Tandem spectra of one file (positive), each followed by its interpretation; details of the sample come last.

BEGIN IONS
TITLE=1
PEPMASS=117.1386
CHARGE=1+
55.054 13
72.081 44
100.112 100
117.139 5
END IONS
Ion C6H17N2+, likely [M+H]+ of C6H16N2; structure open. Class: Organonitrogen compounds. Estimated probability 0.99. tR 8.7 min.
Peak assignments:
  55.054 C4H7+ loss of C2H10N2
  72.081 C4H10N+ loss of C2H7N
  100.112 C6H14N+ loss of NH3
  117.139 C6H17N2+ precursor

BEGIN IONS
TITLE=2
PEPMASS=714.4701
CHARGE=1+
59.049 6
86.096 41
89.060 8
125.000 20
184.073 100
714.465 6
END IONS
Composition C38H69NO9P+; not identified further. Estimated probability 0.90. tR 8.7 min.
Peak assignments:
  59.049 C3H7O+
  86.096 C5H12N+
  125.000 C2H6O4P+
  184.073 C5H15NO4P+
  714.465 C38H69NO9P+ precursor

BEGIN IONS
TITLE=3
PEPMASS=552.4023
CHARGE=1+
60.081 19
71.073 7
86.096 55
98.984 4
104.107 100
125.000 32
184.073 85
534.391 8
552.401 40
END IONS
[M+H]+ of LPC 20:0, C28H58NO7P (rule-based lipid annotation). tR 8.8 min.
Peak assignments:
  60.081 C3H10N+
  86.096 C5H12N+
  98.984 H4O4P+
  104.107 C5H14NO+
  125.000 C2H6O4P+
  184.073 C5H15NO4P+
  534.391 C28H57NO6P+ loss of H2O
  552.401 C28H59NO7P+ precursor

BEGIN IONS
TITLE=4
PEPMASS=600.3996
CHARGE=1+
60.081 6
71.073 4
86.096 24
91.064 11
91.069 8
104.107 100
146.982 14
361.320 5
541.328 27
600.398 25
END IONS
[M+Na]+ of LPC 22:1, C30H60NO7P. Estimated probability 0.92. tR 8.8 min.
Peak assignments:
  60.081 C3H10N+
  86.096 C5H12N+
  104.107 C5H14NO+
  146.982 C2H5NaO4P+
  600.398 C30H60NNaO7P+ precursor

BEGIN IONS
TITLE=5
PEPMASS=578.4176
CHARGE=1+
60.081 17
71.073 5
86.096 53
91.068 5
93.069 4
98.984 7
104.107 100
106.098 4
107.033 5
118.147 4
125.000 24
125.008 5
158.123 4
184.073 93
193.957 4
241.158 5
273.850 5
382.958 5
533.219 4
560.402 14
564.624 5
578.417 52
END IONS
Lipid: LPC 22:1 (C30H60NO7P, [M+H]+). tR 8.9 min.
Peak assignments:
  60.081 C3H10N+
  86.096 C5H12N+
  98.984 H4O4P+
  104.107 C5H14NO+
  125.000 C2H6O4P+
  184.073 C5H15NO4P+
  241.158 C17H21O+
  578.417 C30H61NO7P+ precursor

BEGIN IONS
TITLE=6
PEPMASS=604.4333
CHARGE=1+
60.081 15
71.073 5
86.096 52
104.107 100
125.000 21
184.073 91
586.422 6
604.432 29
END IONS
lysophosphatidylcholine; LPC 24:2; C32H62NO7P; [M+H]+. tR 8.9 min.
Peak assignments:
  60.081 C3H10N+
  86.096 C5H12N+
  104.107 C5H14NO+
  125.000 C2H6O4P+
  184.073 C5H15NO4P+
  586.422 C32H61NO6P+ loss of H2O
  604.432 C32H63NO7P+ precursor

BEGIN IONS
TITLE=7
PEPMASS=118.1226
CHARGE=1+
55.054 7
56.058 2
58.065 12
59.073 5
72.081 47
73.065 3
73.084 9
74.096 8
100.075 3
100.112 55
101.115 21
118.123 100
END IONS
Ion C6H16NO+, likely [M+H]+ of C6H15NO; structure open. Estimated probability 0.99. tR 8.9 min.
Ranked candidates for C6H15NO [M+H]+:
  N,N-Diethylethanolamine, CCN(CC)CCO: 38%
  3-(ethylamino)butan-2-ol, CCNC(C)C(C)O: 7%
  none of these: 55%
Peak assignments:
  55.054 C4H7+ loss of C2H9NO
  58.065 C3H8N+ loss of C3H8O
  72.081 C4H10N+ loss of C2H6O
  73.065 C4H9O+ loss of C2H7N
  74.096 C4H12N+ loss of C2H4O
  100.112 C6H14N+ loss of H2O
  118.123 C6H16NO+ precursor

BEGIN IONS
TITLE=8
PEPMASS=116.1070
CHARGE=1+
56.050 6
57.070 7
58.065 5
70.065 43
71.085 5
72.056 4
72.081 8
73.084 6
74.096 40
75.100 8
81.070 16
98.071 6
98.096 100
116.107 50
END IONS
Composition C6H14NO+; not identified further. Estimated probability 1.00. tR 9.0 min.
Peak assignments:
  56.050 C3H6N+ loss of C3H8O
  57.070 C4H9+ loss of C2H5NO
  58.065 C3H8N+ loss of C3H6O
  70.065 C4H8N+ loss of C2H6O
  71.085 C5H11+ loss of CH3NO
  72.081 C4H10N+ loss of C2H4O
  74.096 C4H12N+ loss of C2H2O
  81.070 C6H9+ loss of H2O + NH3
  98.096 C6H12N+ loss of H2O
  116.107 C6H14NO+ precursor

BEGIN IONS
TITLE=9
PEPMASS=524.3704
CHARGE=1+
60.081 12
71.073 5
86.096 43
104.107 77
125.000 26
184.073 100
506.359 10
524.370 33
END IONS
Lipid: LPC 18:0 (C26H54NO7P, [M+H]+). tR 9.0 min.
Peak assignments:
  60.081 C3H10N+
  86.096 C5H12N+
  104.107 C5H14NO+
  125.000 C2H6O4P+
  184.073 C5H15NO4P+
  506.359 C26H53NO6P+ loss of H2O
  524.370 C26H55NO7P+ precursor

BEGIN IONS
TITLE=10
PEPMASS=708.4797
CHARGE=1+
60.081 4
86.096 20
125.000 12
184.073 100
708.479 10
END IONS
Composition C36H71NO10P+; not identified further. Estimated probability 0.97. tR 9.0 min.
Peak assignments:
  60.081 C3H10N+
  86.096 C5H12N+
  125.000 C2H6O4P+
  184.073 C5H15NO4P+
  708.479 C36H71NO10P+ precursor

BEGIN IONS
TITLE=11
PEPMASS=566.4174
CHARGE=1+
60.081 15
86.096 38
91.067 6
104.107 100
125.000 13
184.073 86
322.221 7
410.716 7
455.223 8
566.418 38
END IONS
LPC 21:0, C29H60NO7P, [M+H]+; lysophosphatidylcholine by its class-specific fragments. tR 9.1 min.
Peak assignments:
  60.081 C3H10N+
  86.096 C5H12N+
  104.107 C5H14NO+
  125.000 C2H6O4P+
  184.073 C5H15NO4P+
  566.418 C29H61NO7P+ precursor

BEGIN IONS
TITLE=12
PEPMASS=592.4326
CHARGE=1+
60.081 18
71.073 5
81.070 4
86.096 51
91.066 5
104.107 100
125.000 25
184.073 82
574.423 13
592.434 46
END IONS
Lipid: LPC 23:1 (C31H62NO7P, [M+H]+). tR 9.1 min.
Peak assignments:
  60.081 C3H10N+
  81.070 C6H9+
  86.096 C5H12N+
  104.107 C5H14NO+
  125.000 C2H6O4P+
  184.073 C5H15NO4P+
  574.423 C31H61NO6P+ loss of H2O
  592.434 C31H63NO7P+ precursor

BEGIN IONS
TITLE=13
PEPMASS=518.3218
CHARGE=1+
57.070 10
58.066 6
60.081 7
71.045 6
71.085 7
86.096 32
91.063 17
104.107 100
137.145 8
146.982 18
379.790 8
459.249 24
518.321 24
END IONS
[M+Na]+ of C24H50NO7P. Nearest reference: LPC 16:0; the fit is partial. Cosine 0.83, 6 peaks. tR 9.1 min.
Peak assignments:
  57.070 C4H9+
  60.081 C3H10N+
  71.085 C5H11+
  86.096 C5H12N+
  104.107 C5H14NO+
  146.982 C2H5NaO4P+
  459.249 C21H41NaO7P+ loss of C3H9N
  518.321 C24H50NNaO7P+ precursor

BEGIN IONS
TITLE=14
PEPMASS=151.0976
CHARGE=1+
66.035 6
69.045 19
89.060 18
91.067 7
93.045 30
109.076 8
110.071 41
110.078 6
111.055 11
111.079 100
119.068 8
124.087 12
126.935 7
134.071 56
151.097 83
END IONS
Composition C7H11N4+; not identified further. Estimated probability 0.99. tR 9.1 min.
Peak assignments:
  66.035 C4H4N+ loss of C3H7N3
  69.045 C3H5N2+ loss of C4H6N2
  93.045 C5H5N2+ loss of C2H6N2
  109.076 C6H9N2+ loss of CH2N2
  110.071 C5H8N3+ loss of C2H3N
  124.087 C6H10N3+ loss of HCN
  134.071 C7H8N3+ loss of NH3
  151.097 C7H11N4+ precursor

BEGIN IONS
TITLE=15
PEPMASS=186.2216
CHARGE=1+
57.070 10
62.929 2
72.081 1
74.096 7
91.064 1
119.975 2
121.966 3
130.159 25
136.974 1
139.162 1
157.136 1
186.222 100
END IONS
Composition C12H28N+; not identified further. Estimated probability 1.00. tR 9.1 min.
Peak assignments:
  57.070 C4H9+ loss of C8H19N
  72.081 C4H10N+ loss of C8H18
  74.096 C4H12N+ loss of C8H16
  130.159 C8H20N+ loss of C4H8
  186.222 C12H28N+ precursor

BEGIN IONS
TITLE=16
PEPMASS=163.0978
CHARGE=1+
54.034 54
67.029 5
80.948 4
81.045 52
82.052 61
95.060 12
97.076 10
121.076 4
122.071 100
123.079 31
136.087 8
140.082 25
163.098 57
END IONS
Composition C8H11N4+; not identified further. Estimated probability 1.00. tR 9.2 min.
Peak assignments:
  54.034 C3H4N+ loss of C5H7N3
  67.029 C3H3N2+ loss of C5H8N2
  81.045 C4H5N2+ loss of C4H6N2
  95.060 C5H7N2+ loss of C3H4N2
  97.076 C5H9N2+ loss of C3H2N2
  121.076 C7H9N2+ loss of CH2N2
  122.071 C6H8N3+ loss of C2H3N
  123.079 C6H9N3+•
  136.087 C7H10N3+ loss of HCN
  163.098 C8H11N4+ precursor

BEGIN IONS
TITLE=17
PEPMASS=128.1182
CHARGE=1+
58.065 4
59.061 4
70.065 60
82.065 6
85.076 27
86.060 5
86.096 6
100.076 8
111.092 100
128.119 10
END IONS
Ion C6H14N3+, likely [M+H]+ of C6H13N3; structure open. Estimated probability 0.91. tR 9.2 min.
Ranked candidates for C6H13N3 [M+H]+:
  2-(2-methyl-4,5-dihydroimidazol-1-yl)ethanamine, CC1=NCCN1CCN: 23%
  (2-methyl-1,4,5,6-tetrahydropyrimidin-6-yl)methanamine, CC1=NCCC(CN)N1: 6%
  2,6-dimethyl-1,4,5,6-tetrahydropyrimidin-4-amine, CC1=NC(N)CC(C)N1: 4%
  none of these: 67%
Peak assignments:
  58.065 C3H8N+ loss of C3H6N2
  59.061 C2H7N2+ loss of C4H7N
  70.065 C4H8N+ loss of C2H6N2
  82.065 C5H8N+ loss of CH6N2
  85.076 C4H9N2+ loss of C2H5N
  86.096 C5H12N+ loss of CH2N2
  111.092 C6H11N2+ loss of NH3
  128.119 C6H14N3+ precursor

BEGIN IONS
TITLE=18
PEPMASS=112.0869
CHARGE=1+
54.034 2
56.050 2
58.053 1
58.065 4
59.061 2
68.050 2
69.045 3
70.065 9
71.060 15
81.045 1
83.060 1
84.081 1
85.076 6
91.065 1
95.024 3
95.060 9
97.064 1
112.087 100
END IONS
Composition C5H10N3+; not identified further. Estimated probability 1.00. tR 9.2 min.
Peak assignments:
  54.034 C3H4N+ loss of C2H6N2
  56.050 C3H6N+ loss of C2H4N2
  58.065 C3H8N+ loss of C2H2N2
  59.061 C2H7N2+ loss of C3H3N
  68.050 C4H6N+ loss of CH4N2
  69.045 C3H5N2+ loss of C2H5N
  70.065 C4H8N+ loss of CH2N2
  71.060 C3H7N2+ loss of C2H3N
  81.045 C4H5N2+ loss of CH5N
  83.060 C4H7N2+ loss of CH3N
  85.076 C4H9N2+ loss of HCN
  95.060 C5H7N2+ loss of NH3
  112.087 C5H10N3+ precursor

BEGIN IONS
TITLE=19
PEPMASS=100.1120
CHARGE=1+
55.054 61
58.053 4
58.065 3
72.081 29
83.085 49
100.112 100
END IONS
Composition C6H14N+; not identified further. Class: Organonitrogen compounds. May be an in-source fragment. Estimated probability 1.00. tR 9.3 min.
Peak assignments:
  55.054 C4H7+ loss of C2H7N
  58.065 C3H8N+ loss of C3H6
  72.081 C4H10N+ loss of C2H4
  83.085 C6H11+ loss of NH3
  100.112 C6H14N+ precursor

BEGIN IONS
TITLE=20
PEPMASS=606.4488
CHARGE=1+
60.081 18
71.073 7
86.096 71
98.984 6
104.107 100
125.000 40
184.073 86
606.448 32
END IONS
Lipid: LPC 24:1 (C32H64NO7P, [M+H]+). tR 9.3 min.
Peak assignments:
  60.081 C3H10N+
  86.096 C5H12N+
  98.984 H4O4P+
  104.107 C5H14NO+
  125.000 C2H6O4P+
  184.073 C5H15NO4P+
  606.448 C32H65NO7P+ precursor

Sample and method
Organism or sample type: Mus musculus
Instrument: Q Exactive
Preparation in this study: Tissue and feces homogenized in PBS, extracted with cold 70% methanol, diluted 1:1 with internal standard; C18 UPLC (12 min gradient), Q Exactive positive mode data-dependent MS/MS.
Run details: extract: 70% methanol; genotype: Baat knockout; material: blood serum
Data set: BAAT knockout mouse metabolome
Keywords: Mouse, bile acid, BAAT
